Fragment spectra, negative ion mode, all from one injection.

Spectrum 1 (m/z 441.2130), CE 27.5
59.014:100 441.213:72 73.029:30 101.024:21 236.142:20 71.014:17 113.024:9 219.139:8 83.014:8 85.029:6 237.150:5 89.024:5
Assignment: Likely formula C22H34O9 ([M-H]-, ion C22H33O9-).
Annotated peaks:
59.014: C2H3O2-
71.014: C3H3O2-
73.029: C3H5O2-
83.014: C4H3O2-
85.029: C4H5O2-
89.024: C3H5O3-
101.024: C4H5O3-
113.024: C5H5O3-
219.139: C14H19O2-
236.142: C14H20O3-•
237.150: C14H21O3-
441.213: C22H33O9- precursor

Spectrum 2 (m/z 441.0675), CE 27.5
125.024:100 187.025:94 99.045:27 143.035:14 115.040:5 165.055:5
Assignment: Formula C18H18O13 ([M-H]-), rings plus double bonds: 10. No structure assigned.
Annotated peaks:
99.045: C5H7O2-
115.040: C5H7O3-
125.024: C6H5O3-
143.035: C6H7O4-
165.055: C9H9O3-
187.025: C7H7O6-

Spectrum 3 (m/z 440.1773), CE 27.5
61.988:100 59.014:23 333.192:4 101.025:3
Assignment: Precursor ion composition C17H30NO12-; no structure assigned.
Annotated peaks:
59.014: C2H3O2-

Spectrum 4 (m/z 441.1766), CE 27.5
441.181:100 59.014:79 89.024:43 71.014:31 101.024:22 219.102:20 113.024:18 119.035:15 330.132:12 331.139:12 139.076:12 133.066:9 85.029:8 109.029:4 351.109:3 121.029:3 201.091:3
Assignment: [M-H]- of C21H30O10; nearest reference C1(O)C(OCC2(C)CC(=O)C=C(C)C2(O)C=CC(C)=CC(=O)O)OC(CO)C(O)C1O, or a close isomer. Class: Prenol lipids. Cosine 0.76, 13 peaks.
Annotated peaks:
59.014: C2H3O2-
71.014: C3H3O2-
85.029: C4H5O2-
89.024: C3H5O3-
101.024: C4H5O3-
109.029: C6H5O2-
113.024: C5H5O3-
119.035: C4H7O4-
133.066: C9H9O-
139.076: C8H11O2-
330.132: C15H22O8-•
441.181: C21H29O10- precursor

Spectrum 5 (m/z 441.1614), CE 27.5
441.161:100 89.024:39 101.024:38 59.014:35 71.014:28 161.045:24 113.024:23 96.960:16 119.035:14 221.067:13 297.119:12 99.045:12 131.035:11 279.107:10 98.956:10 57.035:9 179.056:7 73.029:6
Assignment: The ion is C17H29O13-.
Annotated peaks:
57.035: C3H5O-
59.014: C2H3O2-
71.014: C3H3O2-
73.029: C3H5O2-
89.024: C3H5O3-
99.045: C5H7O2-
101.024: C4H5O3-
113.024: C5H5O3-
119.035: C4H7O4-
131.035: C5H7O4-
161.045: C6H9O5-
179.056: C6H11O6-
221.067: C8H13O7-
297.119: C11H21O9-
441.161: C17H29O13- precursor

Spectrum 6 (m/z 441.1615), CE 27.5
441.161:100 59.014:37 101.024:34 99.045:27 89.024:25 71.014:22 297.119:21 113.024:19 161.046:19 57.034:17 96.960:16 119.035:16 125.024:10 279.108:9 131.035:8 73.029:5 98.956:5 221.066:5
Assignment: The ion is C17H29O13-.
Annotated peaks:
57.034: C3H5O-
59.014: C2H3O2-
71.014: C3H3O2-
73.029: C3H5O2-
89.024: C3H5O3-
99.045: C5H7O2-
101.024: C4H5O3-
113.024: C5H5O3-
119.035: C4H7O4-
125.024: C6H5O3-
131.035: C5H7O4-
161.046: C6H9O5-
221.066: C8H13O7-
297.119: C11H21O9-
441.161: C17H29O13- precursor

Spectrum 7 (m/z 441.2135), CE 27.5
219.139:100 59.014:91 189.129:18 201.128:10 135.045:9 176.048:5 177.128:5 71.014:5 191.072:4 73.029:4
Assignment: Best ion formula, uncertain: C22H33O9-.
Annotated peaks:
59.014: C2H3O2-
71.014: C3H3O2-
73.029: C3H5O2-
135.045: C8H7O2-
177.128: C12H17O-
189.129: C13H17O-
191.072: C11H11O3-
201.128: C14H17O-
219.139: C14H19O2-

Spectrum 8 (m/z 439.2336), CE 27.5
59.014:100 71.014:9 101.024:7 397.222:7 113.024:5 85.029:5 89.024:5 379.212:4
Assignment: Likely formula C23H36O8 ([M-H]-, ion C23H35O8-). Class: Prenol lipids.
Annotated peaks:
59.014: C2H3O2-
71.014: C3H3O2-
85.029: C4H5O2-
89.024: C3H5O3-
101.024: C4H5O3-
113.024: C5H5O3-

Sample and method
Organism listed for the study: Selaginella moellendorffii
Instrument: Q Exactive
Study: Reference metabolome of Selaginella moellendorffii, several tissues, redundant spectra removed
